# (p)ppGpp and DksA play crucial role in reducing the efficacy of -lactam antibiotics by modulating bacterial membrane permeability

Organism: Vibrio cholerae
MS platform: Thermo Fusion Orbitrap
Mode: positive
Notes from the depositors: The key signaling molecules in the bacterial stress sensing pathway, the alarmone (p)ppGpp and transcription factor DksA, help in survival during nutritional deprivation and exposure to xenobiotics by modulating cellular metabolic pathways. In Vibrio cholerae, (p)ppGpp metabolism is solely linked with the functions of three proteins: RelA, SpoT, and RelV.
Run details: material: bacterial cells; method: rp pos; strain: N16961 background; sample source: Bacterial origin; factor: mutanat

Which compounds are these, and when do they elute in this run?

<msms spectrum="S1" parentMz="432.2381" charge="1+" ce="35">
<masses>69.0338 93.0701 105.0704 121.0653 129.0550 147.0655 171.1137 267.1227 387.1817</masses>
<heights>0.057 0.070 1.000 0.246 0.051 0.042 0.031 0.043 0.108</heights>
<assignment>"C4H5O+" "C7H9+" "C8H9+" "C8H9O+" "C6H9O3+" "C6H11O4+" "" "" "C22H27O6+"</assignment>
</msms>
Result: Best ion formula, uncertain: C24H34NO6+. Eluted at 560 s.

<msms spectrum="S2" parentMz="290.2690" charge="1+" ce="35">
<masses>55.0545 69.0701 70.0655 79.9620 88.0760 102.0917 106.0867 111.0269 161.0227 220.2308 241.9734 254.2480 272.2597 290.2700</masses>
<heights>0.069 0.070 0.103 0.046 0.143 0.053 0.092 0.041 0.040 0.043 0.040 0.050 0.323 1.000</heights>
<assignment>"C4H7+" "C5H9+" "C4H8N+" "" "C4H10NO+" "C5H12NO+" "C4H12NO2+" "" "" "" "" "C16H32NO+" "C16H34NO2+" "C16H36NO3+ precursor"</assignment>
</msms>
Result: Likely formula C16H35NO3 ([M+H]+, ion C16H36NO3+). Likely class: Organonitrogen compounds. Eluted at 500 s.
Structure candidates for C16H35NO3 [M+H]+, most likely first: 1-[bis(2-hydroxyethyl)amino]dodecan-2-ol, CCCCCCCCCCC(O)CN(CCO)CCO, p=0.14; other, p=0.86

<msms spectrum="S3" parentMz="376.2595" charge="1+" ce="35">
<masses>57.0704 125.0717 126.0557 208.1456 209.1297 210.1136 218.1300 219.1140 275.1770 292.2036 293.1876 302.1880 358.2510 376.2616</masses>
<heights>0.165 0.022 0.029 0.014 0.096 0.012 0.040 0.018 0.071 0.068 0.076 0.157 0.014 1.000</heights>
<assignment>"C4H9+" "C6H9N2O+" "C6H8NO2+" "C11H18N3O+" "C11H17N2O2+" "C11H16NO3+" "C12H16N3O+" "C12H15N2O2+" "C16H23N2O2+" "C16H26N3O2+" "C16H25N2O3+" "C17H24N3O2+" "C21H32N3O2+" "C21H34N3O3+ precursor"</assignment>
</msms>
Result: The ion is C21H34N3O3+. Likely class: Benzene and substituted derivatives. Eluted at 565 s.

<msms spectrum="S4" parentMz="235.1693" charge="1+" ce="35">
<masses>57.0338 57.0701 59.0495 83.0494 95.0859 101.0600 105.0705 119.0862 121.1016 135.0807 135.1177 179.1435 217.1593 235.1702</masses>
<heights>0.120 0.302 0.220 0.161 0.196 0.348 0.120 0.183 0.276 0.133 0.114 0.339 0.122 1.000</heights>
<assignment>"C3H5O+" "C4H9+" "C3H7O+" "C5H7O+" "C7H11+" "C5H9O2+" "C8H9+" "C9H11+" "C9H13+" "C9H11O+" "C10H15+" "C12H19O+" "C15H21O+" "C15H23O2+ precursor"</assignment>
</msms>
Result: The ion is C15H23O2+. Eluted at 566 s.

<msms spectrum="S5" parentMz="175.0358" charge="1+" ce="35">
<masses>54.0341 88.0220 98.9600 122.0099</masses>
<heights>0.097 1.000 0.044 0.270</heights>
<assignment>"C3H4N+" "C3H6NS+" "" "C3H8NS2+"</assignment>
</msms>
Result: The ion is C6H11N2S2+. Eluted at 478 s.

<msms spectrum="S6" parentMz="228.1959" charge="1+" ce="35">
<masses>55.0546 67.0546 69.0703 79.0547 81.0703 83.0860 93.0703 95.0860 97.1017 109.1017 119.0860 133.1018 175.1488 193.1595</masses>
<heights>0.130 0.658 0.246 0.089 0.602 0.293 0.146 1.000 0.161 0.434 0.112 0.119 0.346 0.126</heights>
<assignment>"C4H7+" "C5H7+" "C5H9+" "C6H7+" "C6H9+" "C6H11+" "C7H9+" "C7H11+" "C7H13+" "C8H13+" "C9H11+" "C10H13+" "C13H19+" "C13H21O+"</assignment>
</msms>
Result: The ion is C13H26NO2+. Eluted at 555 s.

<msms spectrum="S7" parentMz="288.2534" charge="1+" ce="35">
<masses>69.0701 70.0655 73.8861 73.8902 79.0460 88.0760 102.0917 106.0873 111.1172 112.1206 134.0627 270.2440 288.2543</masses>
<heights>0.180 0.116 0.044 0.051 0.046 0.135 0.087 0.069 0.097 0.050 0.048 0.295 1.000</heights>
<assignment>"C5H9+" "C4H8N+" "" "" "" "C4H10NO+" "C5H12NO+" "C4H12NO2+" "C8H15+" "" "" "C16H32NO2+" "C16H34NO3+ precursor"</assignment>
</msms>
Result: The ion is C16H34NO3+. Eluted at 488 s.

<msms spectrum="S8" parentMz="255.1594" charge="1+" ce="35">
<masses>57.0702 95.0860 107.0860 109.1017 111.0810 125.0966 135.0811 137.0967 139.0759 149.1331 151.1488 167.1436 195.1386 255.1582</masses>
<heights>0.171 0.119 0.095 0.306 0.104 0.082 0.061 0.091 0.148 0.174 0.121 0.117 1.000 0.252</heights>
<assignment>"C4H9+" "C7H11+" "C8H11+" "C8H13+" "C7H11O+" "C8H13O+" "C9H11O+" "C9H13O+" "C8H11O2+" "C11H17+" "C11H19+" "C11H19O+" "C12H19O2+" "C14H23O4+ precursor"</assignment>
</msms>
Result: The ion is C14H23O4+. Eluted at 556 s.

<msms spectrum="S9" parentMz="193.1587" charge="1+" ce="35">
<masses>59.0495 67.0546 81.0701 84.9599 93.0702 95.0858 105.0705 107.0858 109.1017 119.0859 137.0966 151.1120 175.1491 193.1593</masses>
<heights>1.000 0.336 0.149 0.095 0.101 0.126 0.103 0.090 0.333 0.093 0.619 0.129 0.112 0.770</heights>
<assignment>"C3H7O+" "C5H7+" "C6H9+" "" "C7H9+" "C7H11+" "C8H9+" "C8H11+" "C8H13+" "C9H11+" "C9H13O+" "C10H15O+" "C13H19+" "C13H21O+ precursor"</assignment>
</msms>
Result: The ion is C13H21O+. Eluted at 549 s.

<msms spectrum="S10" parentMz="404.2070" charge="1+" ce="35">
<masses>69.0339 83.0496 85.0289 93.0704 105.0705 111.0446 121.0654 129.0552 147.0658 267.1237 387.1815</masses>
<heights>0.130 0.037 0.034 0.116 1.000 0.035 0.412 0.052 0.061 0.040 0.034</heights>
<assignment>"C4H5O+" "" "" "C7H9+" "C8H9+" "" "C8H9O+" "C6H9O3+" "C6H11O4+" "" ""</assignment>
</msms>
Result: Likely formula C22H26O6 ([M+NH4]+, ion C22H30NO6+). Eluted at 560 s.
Structure candidates for C22H26O6 [M+NH4]+, most likely first: Cc1ccc(C2OC3COC(c4ccc(C)cc4)OC3C(C(O)CO)O2)cc1, p=0.47; Cc1ccc(C2OCC(C(O)C(O)C3COC(c4ccc(C)cc4)O3)O2)cc1, p=0.09; Cc1ccccc1C1OC2COC(c3ccccc3C)OC2C(C(O)CO)O1, p=0.04; Cc1ccc(C2OCC(C3OC(c4ccc(C)cc4)OC3C(O)CO)O2)cc1, p=0.03; other, p=0.37

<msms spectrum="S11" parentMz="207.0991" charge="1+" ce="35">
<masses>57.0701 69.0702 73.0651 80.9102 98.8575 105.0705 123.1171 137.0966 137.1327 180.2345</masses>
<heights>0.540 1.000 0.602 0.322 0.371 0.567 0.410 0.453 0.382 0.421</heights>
<assignment>"C4H9+" "C5H9+" "C4H9O+" "" "" "C8H9+" "C9H15+" "C9H13O+" "" ""</assignment>
</msms>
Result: The ion is C10H16NaO3+. Another ion of the same compound would help confirm this. Eluted at 541 s.

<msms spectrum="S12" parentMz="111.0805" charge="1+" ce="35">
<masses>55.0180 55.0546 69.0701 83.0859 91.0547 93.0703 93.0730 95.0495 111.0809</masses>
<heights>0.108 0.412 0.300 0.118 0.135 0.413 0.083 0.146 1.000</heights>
<assignment>"C3H3O+" "C4H7+" "C5H9+" "C6H11+" "" "C7H9+" "" "C6H7O+" "C7H11O+ precursor"</assignment>
</msms>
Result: The ion is C7H11O+. Possibly formed in the source. Eluted at 468 s.

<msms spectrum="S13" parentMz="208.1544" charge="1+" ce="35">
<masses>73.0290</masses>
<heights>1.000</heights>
<assignment>"C3H5O2+"</assignment>
</msms>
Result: The ion is C9H22NO4+. Likely class: Carboxylic acids and derivatives. Eluted at 523 s.

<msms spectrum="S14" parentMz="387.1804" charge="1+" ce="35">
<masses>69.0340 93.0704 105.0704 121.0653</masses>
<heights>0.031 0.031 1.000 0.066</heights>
<assignment>"" "" "C8H9+" "C8H9O+"</assignment>
</msms>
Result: The ion is C22H27O6+. Eluted at 560 s.

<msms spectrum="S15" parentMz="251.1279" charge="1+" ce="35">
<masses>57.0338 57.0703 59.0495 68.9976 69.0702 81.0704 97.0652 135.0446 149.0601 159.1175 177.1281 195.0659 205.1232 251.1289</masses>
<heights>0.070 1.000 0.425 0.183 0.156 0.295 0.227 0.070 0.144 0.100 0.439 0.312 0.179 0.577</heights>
<assignment>"C3H5O+" "C4H9+" "C3H7O+" "C3HO2+" "C5H9+" "C6H9+" "C6H9O+" "C8H7O2+" "C9H9O2+" "C12H15+" "C12H17O+" "C10H11O4+" "C13H17O2+" "C14H19O4+ precursor"</assignment>
</msms>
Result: Likely formula C14H18O4 ([M+H]+, ion C14H19O4+). Eluted at 573 s.
Structure candidates for C14H18O4 [M+H]+, most likely first: 3,6-ditert-butylfuro[3,2-b]furan-2,5-dione, CC(C)(C)C1=C2OC(=O)C(C(C)(C)C)=C2OC1=O, p=0.23; 1,4-ditert-butylfuro[3,4-c]furan-3,6-dione, CC(C)(C)C1=C2C(=O)OC(C(C)(C)C)=C2C(=O)O1, p=0.09; other, p=0.68

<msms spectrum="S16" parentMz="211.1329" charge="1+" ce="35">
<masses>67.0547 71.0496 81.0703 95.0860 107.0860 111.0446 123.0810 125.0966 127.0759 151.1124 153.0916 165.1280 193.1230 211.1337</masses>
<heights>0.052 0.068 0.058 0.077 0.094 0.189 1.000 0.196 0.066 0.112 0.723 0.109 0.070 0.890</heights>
<assignment>"C5H7+" "C4H7O+" "C6H9+" "C7H11+" "C8H11+" "C6H7O2+" "C8H11O+" "C8H13O+" "C7H11O2+" "C10H15O+" "C9H13O2+" "C11H17O+" "C12H17O2+" "C12H19O3+ precursor"</assignment>
</msms>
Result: The ion is C12H19O3+. Eluted at 523 s.

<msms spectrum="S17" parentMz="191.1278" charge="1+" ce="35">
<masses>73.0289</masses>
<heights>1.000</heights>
<assignment>"C3H5O2+"</assignment>
</msms>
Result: Likely formula C9H18O4 ([M+H]+, ion C9H19O4+). Likely class: Carboxylic acids and derivatives. Eluted at 521 s.
Structure candidates for C9H18O4 [M+H]+, most likely first: 2-(2-butoxyethoxy)ethyl formate, CCCCOCCOCCOC=O, p=0.26; other, p=0.74

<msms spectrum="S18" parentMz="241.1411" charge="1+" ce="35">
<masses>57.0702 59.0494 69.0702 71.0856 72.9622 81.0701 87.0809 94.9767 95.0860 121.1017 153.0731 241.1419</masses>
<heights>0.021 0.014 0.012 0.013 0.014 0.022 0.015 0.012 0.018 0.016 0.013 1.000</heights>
<assignment>"C4H9+" "C3H7O+" "C5H9+" "C5H11+" "" "C6H9+" "C5H11O+" "" "C7H11+" "C9H13+" "" "C11H22NaO4+ precursor"</assignment>
</msms>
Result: Likely formula C11H22O4 ([M+Na]+, ion C11H22NaO4+). Another ion of the same compound would help confirm this. Eluted at 571 s.

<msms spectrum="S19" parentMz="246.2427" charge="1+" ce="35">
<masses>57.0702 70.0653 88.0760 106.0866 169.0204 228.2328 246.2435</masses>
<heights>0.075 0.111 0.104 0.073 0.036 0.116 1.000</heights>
<assignment>"C4H9+" "" "" "" "" "C14H30NO+" "C14H32NO2+ precursor"</assignment>
</msms>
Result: The ion is C14H32NO2+. Eluted at 535 s.

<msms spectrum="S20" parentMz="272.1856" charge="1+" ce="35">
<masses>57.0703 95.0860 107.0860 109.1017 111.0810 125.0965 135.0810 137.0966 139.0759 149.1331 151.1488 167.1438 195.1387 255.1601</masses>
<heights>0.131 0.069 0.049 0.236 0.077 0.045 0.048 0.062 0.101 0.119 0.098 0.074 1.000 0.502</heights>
<assignment>"C4H9+" "C7H11+" "C8H11+" "C8H13+" "C7H11O+" "C8H13O+" "C9H11O+" "C9H13O+" "C8H11O2+" "C11H17+" "C11H19+" "C11H19O+" "C12H19O2+" "C14H23O4+"</assignment>
</msms>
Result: The ion is C14H26NO4+. Eluted at 557 s.

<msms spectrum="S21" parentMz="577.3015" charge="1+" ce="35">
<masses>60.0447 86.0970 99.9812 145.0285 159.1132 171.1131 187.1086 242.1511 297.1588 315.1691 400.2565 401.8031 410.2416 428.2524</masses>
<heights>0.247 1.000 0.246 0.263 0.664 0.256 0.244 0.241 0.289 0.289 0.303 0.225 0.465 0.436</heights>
<assignment>"C2H6NO+" "C5H12N+" "" "C9H5O2+" "C7H15N2O2+" "C8H15N2O2+" "C8H15N2O3+" "C11H20N3O3+" "" "C15H25NO6+•" "C18H34N5O5+" "" "C19H32N5O5+" "C19H34N5O6+"</assignment>
</msms>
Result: Likely formula C24H44N6O8S ([M+H]+, ion C24H45N6O8S+). Likely class: Carboxylic acids and derivatives. Eluted at 468 s.

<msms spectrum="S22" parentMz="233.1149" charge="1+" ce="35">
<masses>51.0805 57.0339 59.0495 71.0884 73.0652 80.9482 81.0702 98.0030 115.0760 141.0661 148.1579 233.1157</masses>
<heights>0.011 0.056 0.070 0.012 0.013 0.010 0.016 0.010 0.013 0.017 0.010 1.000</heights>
<assignment>"" "C3H5O+" "C3H7O+" "" "C4H9O+" "" "C6H9+" "" "C6H11O2+" "" "" "C12H18NaO3+ precursor"</assignment>
</msms>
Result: The ion is C12H18NaO3+. Another ion of the same compound would help confirm this. Eluted at 524 s.

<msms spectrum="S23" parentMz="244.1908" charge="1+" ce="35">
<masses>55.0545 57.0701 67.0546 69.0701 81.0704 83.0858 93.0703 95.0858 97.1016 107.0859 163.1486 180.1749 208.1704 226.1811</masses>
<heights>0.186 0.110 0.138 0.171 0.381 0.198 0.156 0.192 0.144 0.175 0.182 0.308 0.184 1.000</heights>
<assignment>"C4H7+" "C4H9+" "C5H7+" "C5H9+" "C6H9+" "C6H11+" "C7H9+" "C7H11+" "C7H13+" "C8H11+" "C12H19+" "C12H22N+" "C13H22NO+" "C13H24NO2+"</assignment>
</msms>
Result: Likely formula C13H25NO3 ([M+H]+, ion C13H26NO3+). Likely class: Fatty Acyls. Eluted at 554 s.
Structure candidates for C13H25NO3 [M+H]+, most likely first: 13-amino-13-oxotridecanoic acid, NC(=O)CCCCCCCCCCCC(=O)O (in silico), p=0.21; other, p=0.79

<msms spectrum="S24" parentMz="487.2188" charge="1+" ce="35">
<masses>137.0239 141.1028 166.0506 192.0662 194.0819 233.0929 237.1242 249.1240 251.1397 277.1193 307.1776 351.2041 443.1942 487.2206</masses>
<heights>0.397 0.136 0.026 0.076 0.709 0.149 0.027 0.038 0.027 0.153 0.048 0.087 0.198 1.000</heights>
<assignment>"C7H5O3+" "C7H13N2O+" "" "C10H10NO3+" "C10H12NO3+" "C12H13N2O3+" "" "C13H17N2O3+" "" "C14H17N2O4+" "" "C17H27N4O4+" "C22H27N4O6+" "C24H31N4O7+ precursor"</assignment>
</msms>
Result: Likely formula C24H30N4O7 ([M+H]+, ion C24H31N4O7+). Likely class: Benzene and substituted derivatives. Eluted at 486 s.
Structure candidates, most likely first: CC1OC(c2cccc(O)c2O)=NC1C(=O)NCCCNCCCNC(=O)c1cccc(O)c1O as [M+H]+ (in silico), p=0.19; CC(O)C(NC(=O)c1cccc(O)c1O)C(=O)NCCCNCCCNC(=O)c1cccc(O)c1O as [M+H-H2O]+, p=0.06; other, p=0.75

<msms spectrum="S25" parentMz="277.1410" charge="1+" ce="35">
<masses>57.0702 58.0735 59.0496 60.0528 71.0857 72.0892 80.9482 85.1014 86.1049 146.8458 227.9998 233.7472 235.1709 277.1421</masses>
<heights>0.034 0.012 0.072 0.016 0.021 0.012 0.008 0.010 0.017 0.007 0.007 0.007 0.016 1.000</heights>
<assignment>"C4H9+" "" "C3H7O+" "" "C5H11+" "" "" "C6H13+" "" "" "" "" "" "C14H22NaO4+ precursor"</assignment>
</msms>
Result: The ion is C14H22NaO4+. Another ion of the same compound would help confirm this. Eluted at 556 s.

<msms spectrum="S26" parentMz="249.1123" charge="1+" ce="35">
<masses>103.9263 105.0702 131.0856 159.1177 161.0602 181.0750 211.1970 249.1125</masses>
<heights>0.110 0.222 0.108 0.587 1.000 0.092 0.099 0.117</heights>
<assignment>"" "C8H9+" "C10H11+" "C12H15+" "C10H9O2+" "" "" "C14H17O4+ precursor"</assignment>
</msms>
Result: Likely formula C14H16O4 ([M+H]+, ion C14H17O4+). Eluted at 529 s.

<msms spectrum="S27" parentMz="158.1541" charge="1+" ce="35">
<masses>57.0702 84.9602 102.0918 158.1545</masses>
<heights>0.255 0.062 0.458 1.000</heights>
<assignment>"C4H9+" "" "C5H12NO+" "C9H20NO+ precursor"</assignment>
</msms>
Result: Likely formula C9H19NO ([M+H]+, ion C9H20NO+). Eluted at 558 s.

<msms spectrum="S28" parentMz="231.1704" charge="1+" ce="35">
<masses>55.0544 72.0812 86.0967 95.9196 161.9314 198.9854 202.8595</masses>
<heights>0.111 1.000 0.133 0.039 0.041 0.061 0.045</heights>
<assignment>"C4H7+" "C4H10N+" "C5H12N+" "" "" "" ""</assignment>
</msms>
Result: Likely formula C11H22N2O3 ([M+H]+, ion C11H23N2O3+). Likely class: Carboxylic acids and derivatives. Eluted at 461 s.
Structure candidates for C11H22N2O3 [M+H]+, most likely first: Valylleucine, CC(C)CC(NC(=O)C(N)C(C)C)C(=O)O, p=0.08; ValylIsoleucine, CCC(C)C(NC(=O)C(N)C(C)C)C(=O)O, p=0.05; other, p=0.87

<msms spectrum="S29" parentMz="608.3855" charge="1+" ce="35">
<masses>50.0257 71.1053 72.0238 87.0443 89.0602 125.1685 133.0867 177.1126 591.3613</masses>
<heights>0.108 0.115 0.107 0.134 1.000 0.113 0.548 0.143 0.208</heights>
<assignment>"" "" "" "C4H7O2+" "C4H9O2+ from *CCOCCO" "" "C6H13O3+ from *CCOCCOCCO" "C8H17O4+ from *CCOCCOCCOCCO" "C26H55O14+"</assignment>
</msms>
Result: C26H54O14, seen as [M+NH4]+; assigned to HO-PEG13-OH, OCCOCCOCCOCCOCCOCCOCCOCCOCCOCCOCCOCCOCCO. Likely class: Organooxygen compounds. Eluted at 476 s.
Structure candidates for C26H54O14 [M+NH4]+, most likely first: HO-PEG13-OH, OCCOCCOCCOCCOCCOCCOCCOCCOCCOCCOCCOCCOCCO, p=0.94; other, p=0.06
